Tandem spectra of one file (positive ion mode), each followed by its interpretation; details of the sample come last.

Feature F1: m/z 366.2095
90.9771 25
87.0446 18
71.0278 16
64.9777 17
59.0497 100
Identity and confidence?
Ion formula C14H33NNaO8+; adduct and structure open. Another ion of the same compound would help confirm this. (p = 0.93). Eluted at 4.8 min.
Peaks: 59.0497 C3H7O+; 87.0446 C4H7O2+

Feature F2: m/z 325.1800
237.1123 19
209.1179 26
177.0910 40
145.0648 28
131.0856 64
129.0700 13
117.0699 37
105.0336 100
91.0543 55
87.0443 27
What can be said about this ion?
Ion formula C21H25O3+; adduct and structure open. (p = 0.99). Eluted at 5.1 min.
Peaks: 87.0443 C4H7O2+; 91.0543 C7H7+; 105.0336 C7H5O+; 117.0699 C9H9+; 129.0700 C10H9+; 131.0856 C10H11+; 145.0648 C10H9O+; 177.0910 C11H13O2+; 209.1179 C12H17O3+

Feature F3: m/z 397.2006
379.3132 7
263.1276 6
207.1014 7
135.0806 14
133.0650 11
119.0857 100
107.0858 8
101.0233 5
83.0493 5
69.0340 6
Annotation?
Ion formula C24H29O5+; adduct and structure open. (p = 0.96). Eluted at 5.4 min.
Peaks: 69.0340 C4H5O+; 83.0493 C5H7O+; 101.0233 C4H5O3+; 107.0858 C8H11+; 119.0857 C9H11+; 133.0650 C9H9O+; 135.0806 C9H11O+; 207.1014 C12H15O3+; 263.1276 C15H19O4+
Candidates for C24H30O6 [M+H-H2O]+, with the chance of each: Dimethyldibenzylidene sorbitol, Cc1ccc(C2OC3COC(c4ccc(C)c(C)c4)OC3C(C(O)CO)O2)cc1C, p=0.21; Cc1ccc(C)c(C2OC3COC(c4cc(C)ccc4C)OC3C(C(O)CO)O2)c1, p=0.07; other, p=0.72

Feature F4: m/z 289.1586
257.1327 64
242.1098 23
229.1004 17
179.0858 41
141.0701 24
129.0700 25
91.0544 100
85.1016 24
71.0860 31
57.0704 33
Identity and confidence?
Ion formula C21H21O+; adduct and structure open. (p = 0.99). Eluted at 5.5 min.
Peaks: 57.0704 C4H9+; 71.0860 C5H11+; 85.1016 C6H13+; 91.0544 C7H7+; 129.0700 C10H9+; 141.0701 C11H9+; 179.0858 C14H11+; 229.1004 C18H13+; 242.1098 C19H14+•; 257.1327 C20H17+

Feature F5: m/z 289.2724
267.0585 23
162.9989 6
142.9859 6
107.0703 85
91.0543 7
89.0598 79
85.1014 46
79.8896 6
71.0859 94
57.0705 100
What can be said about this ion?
Likely formula C17H36O3 ([M+H]+, ion C17H37O3+). Likely class: Organooxygen compounds. (p = 0.98). Eluted at 5.6 min.
Peaks: 57.0705 C4H9+; 71.0859 C5H11+; 85.1014 C6H13+; 107.0703 C4H11O3+
Candidates for C17H36O3 [M+H]+, with the chance of each: 2-(2-tridecoxyethoxy)ethanol, CCCCCCCCCCCCCOCCOCCO, p=0.27; other, p=0.73

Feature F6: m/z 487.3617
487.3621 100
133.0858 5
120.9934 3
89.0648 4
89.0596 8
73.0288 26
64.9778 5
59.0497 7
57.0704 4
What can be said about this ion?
Likely formula C25H52O7 ([M+Na]+, ion C25H52NaO7+). Likely class: Organooxygen compounds. Another ion of the same compound would help confirm this. (p = 0.92). Eluted at 5.6 min.
Peaks: 57.0704 C4H9+; 59.0497 C3H7O+; 73.0288 C3H5O2+; 487.3621 C25H52NaO7+ (precursor)

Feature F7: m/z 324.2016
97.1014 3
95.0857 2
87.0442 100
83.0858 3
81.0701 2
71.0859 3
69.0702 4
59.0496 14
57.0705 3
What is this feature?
Likely formula C14H26O7 ([M+NH4]+, ion C14H30NO7+). (p = 0.74). Eluted at 5.7 min.
Peaks: 59.0496 C3H7O+; 87.0442 C4H7O2+

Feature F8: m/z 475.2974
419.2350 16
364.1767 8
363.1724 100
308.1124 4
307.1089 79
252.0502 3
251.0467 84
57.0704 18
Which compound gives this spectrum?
Likely formula C28H43O4P ([M+H]+, ion C28H44O4P+). Likely class: Organic phosphoric acids and derivatives. (p = 0.90). Eluted at 5.8 min.
Peaks: 57.0704 C4H9+; 251.0467 C12H12O4P+; 307.1089 C16H20O4P+; 363.1724 C20H28O4P+; 419.2350 C24H36O4P+
Candidates for C28H43O4P [M+H]+, with the chance of each: bis(2,4-ditert-butylphenyl) hydrogen phosphate, CC(C)(C)c1ccc(OP(=O)(O)Oc2ccc(C(C)(C)C)cc2C(C)(C)C)c(C(C)(C)C)c1, p=0.30; bis(2,6-ditert-butylphenyl) hydrogen phosphate, CC(C)(C)c1cccc(C(C)(C)C)c1OP(=O)(O)Oc1c(C(C)(C)C)cccc1C(C)(C)C, p=0.07; CC(C)(C)CC(C)(C)c1ccc(OP(=O)(O)Oc2ccc(C(C)(C)CC(C)(C)C)cc2)cc1, p=0.04; bis(3,5-ditert-butylphenyl) hydrogen phosphate, CC(C)(C)c1cc(OP(=O)(O)Oc2cc(C(C)(C)C)cc(C(C)(C)C)c2)cc(C(C)(C)C)c1, p=0.03; other, p=0.56

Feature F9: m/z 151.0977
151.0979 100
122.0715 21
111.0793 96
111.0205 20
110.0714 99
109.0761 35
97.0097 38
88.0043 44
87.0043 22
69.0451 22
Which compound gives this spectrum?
Ion formula C7H11N4+; adduct and structure open. (p = 0.96). Eluted at 5.9 min.
Peaks: 69.0451 C3H5N2+; 109.0761 C6H9N2+; 110.0714 C5H8N3+; 122.0715 C6H8N3+; 151.0979 C7H11N4+ (precursor)

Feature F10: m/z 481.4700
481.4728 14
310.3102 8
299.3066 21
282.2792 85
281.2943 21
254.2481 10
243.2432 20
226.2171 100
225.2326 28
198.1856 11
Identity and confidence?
Likely formula C30H60N2O2 ([M+H]+, ion C30H61N2O2+). (p = 0.97). Eluted at 6.9 min.
Peaks: 198.1856 C12H24NO+; 225.2326 C14H29N2+; 226.2171 C14H28NO+; 243.2432 C14H31N2O+; 254.2481 C16H32NO+; 281.2943 C18H37N2+; 282.2792 C18H36NO+; 299.3066 C18H39N2O+; 310.3102 C20H40NO+; 481.4728 C30H61N2O2+ (precursor)
Candidates for C30H60N2O2 [M+H]+, with the chance of each: CCCCCCCCCCCCCCCC(=O)NCCNC(=O)CCCCCCCCCCC (in silico), p=0.18; other, p=0.82

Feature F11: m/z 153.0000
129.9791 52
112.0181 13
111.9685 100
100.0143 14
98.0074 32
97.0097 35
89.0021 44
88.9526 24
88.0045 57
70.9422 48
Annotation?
No annotation. Eluted at 7.8 min.

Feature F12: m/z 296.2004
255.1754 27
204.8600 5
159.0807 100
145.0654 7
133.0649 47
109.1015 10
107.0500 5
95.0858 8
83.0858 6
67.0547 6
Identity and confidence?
Best ion formula, uncertain: C20H26NO+. (p = 0.65). Eluted at 8.7 min.
Peaks: 67.0547 C5H7+; 83.0858 C6H11+; 95.0858 C7H11+; 107.0500 C7H7O+; 109.1015 C8H13+; 133.0649 C9H9O+; 145.0654 C10H9O+; 159.0807 C11H11O+; 255.1754 C18H23O+

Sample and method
Instrument: Q Exactive
Run details: run type: blank; method: C18 positive ESI, Q Exactive
Data set: Amerindians UrbanizationGradient
Tags: feces, urine, skin, urban
